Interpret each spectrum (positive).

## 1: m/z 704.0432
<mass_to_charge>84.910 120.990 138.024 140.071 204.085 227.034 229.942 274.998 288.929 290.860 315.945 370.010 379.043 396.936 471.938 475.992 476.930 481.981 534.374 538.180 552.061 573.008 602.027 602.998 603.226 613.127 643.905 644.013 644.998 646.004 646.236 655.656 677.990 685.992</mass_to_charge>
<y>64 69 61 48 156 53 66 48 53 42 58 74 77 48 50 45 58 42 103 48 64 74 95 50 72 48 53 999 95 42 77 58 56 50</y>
Formula C19H21ClF3N3O20 ([M+H]+), rings plus double bonds: 9. No structure assigned. RT = 1.3 min.
Peak assignments: m/z 120.990 C4F3O+; m/z 229.942 C2NO12+; m/z 644.013 C18H18ClF3NO19+ (loss of CH4N2O); m/z 644.998 C18H17ClF3O20+ (loss of CH5N3)

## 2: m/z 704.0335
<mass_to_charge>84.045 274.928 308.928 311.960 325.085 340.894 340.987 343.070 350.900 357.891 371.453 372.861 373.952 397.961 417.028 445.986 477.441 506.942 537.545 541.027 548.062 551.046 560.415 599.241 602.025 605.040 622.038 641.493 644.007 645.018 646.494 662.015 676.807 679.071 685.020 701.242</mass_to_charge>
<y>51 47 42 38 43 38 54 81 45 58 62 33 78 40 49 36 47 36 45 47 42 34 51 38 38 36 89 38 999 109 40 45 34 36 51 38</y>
Best formula C18H20F3N3O21S as [M+H]+; not identified further. RT = 1.8 min.
Peak assignments: m/z 84.045 C4H6NO+; m/z 274.928 C5HF2O9S+; m/z 350.900 CH3O19S+; m/z 662.015 C17H19F3NO21S+ (loss of CH2N2)

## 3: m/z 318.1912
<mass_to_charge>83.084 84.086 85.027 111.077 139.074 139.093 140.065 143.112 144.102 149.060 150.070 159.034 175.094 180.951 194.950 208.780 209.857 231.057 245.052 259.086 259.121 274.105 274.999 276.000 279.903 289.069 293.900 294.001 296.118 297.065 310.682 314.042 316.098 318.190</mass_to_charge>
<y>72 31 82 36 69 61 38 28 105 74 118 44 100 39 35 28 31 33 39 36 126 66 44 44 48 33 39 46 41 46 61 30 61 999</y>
Fragments are those of a acylcarnitine. Mass fits CAR 8:1;O2, C15H27NO6, as [M+H]+. The places of the oxygens and of any double bond are not determined. RT = 2.1 min.
Peak assignments: m/z 83.084 C6H11+; m/z 85.027 C4H5O2+; m/z 144.102 C7H14NO2+ (loss of C8H14O4); m/z 149.060 C9H9O2+ (loss of C6H19NO4); m/z 318.190 C15H28NO6+ precursor

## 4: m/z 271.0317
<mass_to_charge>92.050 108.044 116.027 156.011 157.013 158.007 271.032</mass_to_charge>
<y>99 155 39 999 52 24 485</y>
C9H10N4O2S2, seen as [M+H]+. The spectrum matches sulfamethizole, Cc1nnc(NS(=O)(=O)c2ccc(N)cc2)s1 (MSI level 2). Isomers are not excluded. (Benzene and substituted derivatives). RT = 2.2 min.
Peak assignments: m/z 92.050 C6H6N+ from *c1ccc(N)cc1; m/z 108.044 C6H6NO+ (loss of C3H5N3OS2); m/z 116.027 C3H6N3S+ (loss of C6H5NO2S); m/z 156.011 C6H6NO2S+ from *S(=O)(=O)c1ccc(N)cc1; m/z 271.032 C9H11N4O2S2+ precursor

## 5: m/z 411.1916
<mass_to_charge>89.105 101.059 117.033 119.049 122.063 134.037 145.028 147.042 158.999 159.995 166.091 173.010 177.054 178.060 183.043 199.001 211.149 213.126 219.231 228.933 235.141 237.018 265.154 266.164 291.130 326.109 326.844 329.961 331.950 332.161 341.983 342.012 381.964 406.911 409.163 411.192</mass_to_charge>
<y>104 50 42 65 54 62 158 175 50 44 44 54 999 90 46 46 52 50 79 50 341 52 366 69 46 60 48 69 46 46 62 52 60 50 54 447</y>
C23H27N2O5+; most likely C23H26N2O5 as [M+H]+. No structure assigned. Class: Cinnamic acids and derivatives. RT = 3.4 min.
Ranked candidates for C23H26N2O5 [M+H]+: COc1cc(C=CC(=O)NCCCCNC(=O)C=Cc2ccc(O)cc2)ccc1O (39%); Coumaroyl feruloylputrescine, COc1cc(C=CC(=O)N(CCCCN)C(=O)C=Cc2ccc(O)cc2)ccc1O (4%); other (57%)
Peak assignments: m/z 101.059 C5H9O2+; m/z 117.033 C8H5O+; m/z 119.049 C8H7O+; m/z 145.028 C9H5O2+; m/z 177.054 C10H9O3+; m/z 183.043 C12H7O2+; m/z 211.149 C16H19+; m/z 213.126 C15H17O+ (loss of C8H10N2O4); m/z 265.154 C14H21N2O3+ (loss of C9H6O2); m/z 411.192 C23H27N2O5+ precursor

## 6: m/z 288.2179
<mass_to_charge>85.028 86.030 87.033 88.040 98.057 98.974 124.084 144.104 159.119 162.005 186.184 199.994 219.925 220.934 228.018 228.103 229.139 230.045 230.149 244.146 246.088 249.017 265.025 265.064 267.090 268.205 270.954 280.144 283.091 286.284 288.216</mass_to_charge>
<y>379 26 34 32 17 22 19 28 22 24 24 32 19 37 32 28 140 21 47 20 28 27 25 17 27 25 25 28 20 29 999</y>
The ion is C15H30NO4+. Class: Fatty Acyls. RT = 3.6 min.
Peak assignments: m/z 85.028 C4H5O2+; m/z 88.040 C3H6NO2+; m/z 186.184 C11H24NO+ (loss of C4H6O3); m/z 288.216 C15H30NO4+ precursor

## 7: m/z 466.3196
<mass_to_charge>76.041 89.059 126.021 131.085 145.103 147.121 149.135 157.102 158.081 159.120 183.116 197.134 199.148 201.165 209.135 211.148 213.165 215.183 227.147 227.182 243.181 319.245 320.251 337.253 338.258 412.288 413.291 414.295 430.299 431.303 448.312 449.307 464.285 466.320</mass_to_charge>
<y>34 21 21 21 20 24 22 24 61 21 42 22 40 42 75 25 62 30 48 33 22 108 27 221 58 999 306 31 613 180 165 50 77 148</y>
Putatively glycocholic acid (C26H43NO6, [M+H]+): CC(CCC(=O)NCC(=O)O)C1CCC2C3C(O)CC4CC(O)CCC4(C)C3CC(O)C12C. Compound class: Lipids and lipid-like molecules > Steroids and steroid derivatives. RT = 4.2 min.
Peak assignments: m/z 157.102 C12H13+; m/z 158.081 C7H12NO3+ from *C(C)CCC(=O)NCC(=O)O; m/z 183.116 C14H15+; m/z 199.148 C15H19+; m/z 201.165 C15H21+; m/z 211.148 C16H19+; m/z 213.165 C16H21+; m/z 337.253 C24H33O+ (loss of C2H11NO5); m/z 412.288 C26H38NO3+ (loss of 3 H2O); m/z 466.320 C26H44NO6+ precursor

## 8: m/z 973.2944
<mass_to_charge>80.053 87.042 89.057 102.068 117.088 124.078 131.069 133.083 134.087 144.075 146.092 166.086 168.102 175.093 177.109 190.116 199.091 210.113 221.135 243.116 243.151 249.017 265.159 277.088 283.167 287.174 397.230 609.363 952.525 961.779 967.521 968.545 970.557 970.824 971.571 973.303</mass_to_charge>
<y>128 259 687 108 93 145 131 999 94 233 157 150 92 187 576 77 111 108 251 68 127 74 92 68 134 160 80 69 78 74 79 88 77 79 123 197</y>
Unknown. RT = 4.3 min

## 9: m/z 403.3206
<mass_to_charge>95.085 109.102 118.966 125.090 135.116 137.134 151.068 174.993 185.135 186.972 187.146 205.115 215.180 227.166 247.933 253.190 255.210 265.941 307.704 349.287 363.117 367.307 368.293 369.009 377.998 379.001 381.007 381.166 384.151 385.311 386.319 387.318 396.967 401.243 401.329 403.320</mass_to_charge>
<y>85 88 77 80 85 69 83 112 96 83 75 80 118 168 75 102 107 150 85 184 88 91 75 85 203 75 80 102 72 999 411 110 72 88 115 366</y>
The ion is C26H43O3+. RT = 4.5 min.
Peak assignments: m/z 95.085 C7H11+; m/z 109.102 C8H13+; m/z 137.134 C10H17+; m/z 215.180 C16H23+ (loss of C10H20O3); m/z 255.210 C19H27+ (loss of C7H16O3); m/z 349.287 C26H37+ (loss of 3 H2O); m/z 385.311 C26H41O2+ (loss of H2O); m/z 403.320 C26H43O3+ precursor

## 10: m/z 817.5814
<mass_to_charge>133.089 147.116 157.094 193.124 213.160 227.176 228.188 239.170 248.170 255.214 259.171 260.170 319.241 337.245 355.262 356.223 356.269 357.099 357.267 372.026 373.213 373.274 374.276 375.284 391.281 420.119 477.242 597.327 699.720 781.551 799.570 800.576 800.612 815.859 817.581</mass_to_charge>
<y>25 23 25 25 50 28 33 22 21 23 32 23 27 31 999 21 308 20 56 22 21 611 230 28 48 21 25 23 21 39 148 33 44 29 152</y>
The ion is C48H81O10+. Class: Steroids and steroid derivatives. RT = 4.5 min.
Peak assignments: m/z 355.262 C24H35O2+; m/z 373.274 C24H37O3+; m/z 799.570 C48H79O9+ (loss of H2O); m/z 817.581 C48H81O10+ precursor

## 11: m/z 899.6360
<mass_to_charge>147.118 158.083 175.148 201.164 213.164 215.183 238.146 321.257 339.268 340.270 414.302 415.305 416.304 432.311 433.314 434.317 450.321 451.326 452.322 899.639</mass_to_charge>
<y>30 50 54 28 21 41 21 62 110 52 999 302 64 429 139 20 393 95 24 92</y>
The ion is C52H87N2O10+. Class: Steroids and steroid derivatives. RT = 4.7 min.
Peak assignments: m/z 158.083 C7H12NO3+; m/z 175.148 C13H19+; m/z 321.257 C24H33+; m/z 339.268 C24H35O+; m/z 414.302 C26H40NO3+; m/z 432.311 C26H42NO4+; m/z 450.321 C26H44NO5+; m/z 899.639 C52H87N2O10+ precursor

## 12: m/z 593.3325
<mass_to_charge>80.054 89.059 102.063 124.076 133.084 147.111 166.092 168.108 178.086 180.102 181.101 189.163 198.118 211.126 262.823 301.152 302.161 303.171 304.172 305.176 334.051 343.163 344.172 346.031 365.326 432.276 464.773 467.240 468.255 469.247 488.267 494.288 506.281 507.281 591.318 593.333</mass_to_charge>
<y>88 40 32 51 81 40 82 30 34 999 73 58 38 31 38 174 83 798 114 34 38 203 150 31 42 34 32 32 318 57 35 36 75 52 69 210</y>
C33H45N4O6+; most likely C33H44N4O6 as [M+H]+. No structure assigned. Class: Tetrapyrroles and derivatives. RT = 4.7 min.
Ranked candidates for C33H44N4O6 [M+H]+: Urobilinogen, CCC1=C(C)C(Cc2[nH]c(Cc3[nH]c(CC4NC(=O)C(C)=C4CC)c(C)c3CCC(=O)O)c(CCC(=O)O)c2C)NC1=O (47%); CCC1=C(C)C(Cc2[nH]c(Cc3[nH]c(CC4NC(=O)C(CC)=C4C)c(C)c3CCC(=O)O)c(CCC(=O)O)c2C)NC1=O (14%); other (39%)
Peak assignments: m/z 124.076 C7H10NO+; m/z 180.102 C10H14NO2+; m/z 181.101 C14H13+; m/z 189.163 C14H21+; m/z 302.161 C14H24NO6+; m/z 303.171 C17H23N2O3+; m/z 468.255 C31H34NO3+ (loss of C2H11N3O3); m/z 593.333 C33H45N4O6+ precursor

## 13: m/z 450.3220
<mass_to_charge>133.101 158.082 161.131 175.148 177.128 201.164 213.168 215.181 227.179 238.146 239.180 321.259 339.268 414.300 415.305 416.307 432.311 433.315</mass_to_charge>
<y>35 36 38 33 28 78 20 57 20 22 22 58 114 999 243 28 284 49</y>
[M+H]+ of Glycoursodeoxycholic acid (C26H43NO5); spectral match. CC(CCC(=O)NCC(=O)O)C1CCC2C3C(O)CC4CC(O)CCC4(C)C3CCC12C. (Lipids and lipid-like molecules > Steroids and steroid derivatives). RT = 4.7 min.
Peak assignments: m/z 158.082 C7H12NO3+ from *C(C)CCC(=O)NCC(=O)O; m/z 175.148 C13H19+; m/z 177.128 C12H17O+; m/z 201.164 C15H21+; m/z 215.181 C16H23+; m/z 238.146 C13H20NO3+; m/z 239.180 C18H23+; m/z 321.259 C24H33+ (loss of C2H11NO5); m/z 339.268 C24H35O+ (loss of C2H9NO4); m/z 414.300 C26H40NO3+ (loss of 2 H2O); m/z 432.311 C26H42NO4+ (loss of H2O)

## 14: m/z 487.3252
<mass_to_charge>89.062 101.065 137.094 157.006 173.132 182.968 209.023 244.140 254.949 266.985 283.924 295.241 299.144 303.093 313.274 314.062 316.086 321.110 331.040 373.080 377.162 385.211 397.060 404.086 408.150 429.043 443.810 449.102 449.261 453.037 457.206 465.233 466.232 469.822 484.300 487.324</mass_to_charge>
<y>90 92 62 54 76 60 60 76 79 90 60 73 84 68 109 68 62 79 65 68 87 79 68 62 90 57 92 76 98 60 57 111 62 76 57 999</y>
Unassigned. RT = 5.2 min

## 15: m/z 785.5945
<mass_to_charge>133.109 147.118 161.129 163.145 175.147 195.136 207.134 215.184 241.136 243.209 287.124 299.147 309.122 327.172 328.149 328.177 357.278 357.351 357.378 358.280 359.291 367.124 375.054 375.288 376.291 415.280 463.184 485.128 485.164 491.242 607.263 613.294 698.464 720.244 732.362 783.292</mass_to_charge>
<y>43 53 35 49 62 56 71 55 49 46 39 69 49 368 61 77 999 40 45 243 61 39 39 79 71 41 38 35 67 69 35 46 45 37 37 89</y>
The ion is C48H81O8+. RT = 5.2 min.
Peak assignments: m/z 147.118 C11H15+; m/z 175.147 C13H19+; m/z 243.209 C18H27+; m/z 299.147 C15H23O6+; m/z 357.278 C24H37O2+; m/z 357.351 C26H45+; m/z 375.288 C24H39O3+

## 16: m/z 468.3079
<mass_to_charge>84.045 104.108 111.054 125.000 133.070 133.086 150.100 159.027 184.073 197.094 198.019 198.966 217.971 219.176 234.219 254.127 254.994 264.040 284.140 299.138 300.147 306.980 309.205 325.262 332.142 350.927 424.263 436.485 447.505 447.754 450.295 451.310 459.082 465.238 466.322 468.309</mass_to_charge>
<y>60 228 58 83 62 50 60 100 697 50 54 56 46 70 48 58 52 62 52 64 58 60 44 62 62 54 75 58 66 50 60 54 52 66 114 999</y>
LPC 14:0, C22H46NO7P, [M+H]+; lysophosphatidylcholine by its class-specific fragments. Branching and the place of the chain on the backbone are not determined. RT = 5.5 min.
Peak assignments: m/z 84.045 C4H6NO+; m/z 104.108 C5H14NO+; m/z 125.000 C2H6O4P+; m/z 133.086 C6H13O3+; m/z 184.073 C5H15NO4P+; m/z 197.094 C7H18O4P+; m/z 450.295 C22H45NO6P+ (loss of H2O); m/z 468.309 C22H47NO7P+ precursor

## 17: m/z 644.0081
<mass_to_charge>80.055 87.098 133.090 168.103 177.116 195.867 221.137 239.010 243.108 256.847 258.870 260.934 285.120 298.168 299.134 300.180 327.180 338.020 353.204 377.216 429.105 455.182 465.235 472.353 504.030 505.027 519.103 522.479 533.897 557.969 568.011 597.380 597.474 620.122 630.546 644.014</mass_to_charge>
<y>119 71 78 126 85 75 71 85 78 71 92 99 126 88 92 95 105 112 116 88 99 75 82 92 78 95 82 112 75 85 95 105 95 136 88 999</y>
Unknown. RT = 5.6 min

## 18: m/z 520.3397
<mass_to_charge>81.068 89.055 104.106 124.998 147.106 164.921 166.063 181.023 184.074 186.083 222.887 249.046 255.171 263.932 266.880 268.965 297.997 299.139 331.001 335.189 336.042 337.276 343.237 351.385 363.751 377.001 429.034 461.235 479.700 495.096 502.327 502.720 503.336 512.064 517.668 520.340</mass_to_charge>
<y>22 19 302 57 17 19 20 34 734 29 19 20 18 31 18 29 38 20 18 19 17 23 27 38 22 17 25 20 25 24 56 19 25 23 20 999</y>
LPC 18:2, C26H50NO7P, [M+H]+; lysophosphatidylcholine by its class-specific fragments. RT = 5.9 min.
Peak assignments: m/z 104.106 C5H14NO+; m/z 184.074 C5H15NO4P+; m/z 502.327 C26H49NO6P+ (loss of H2O); m/z 520.340 C26H51NO7P+ precursor

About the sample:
Sample origin: Homo sapiens
Acquired on: impact
Extract: ethanol-water (9:1)
Clinical group: healthy
Method: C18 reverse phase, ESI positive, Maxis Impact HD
Material: feces
Time: day 2
Dataset: Malawi Legume Study
Tags: Stool, metabolomics
Repository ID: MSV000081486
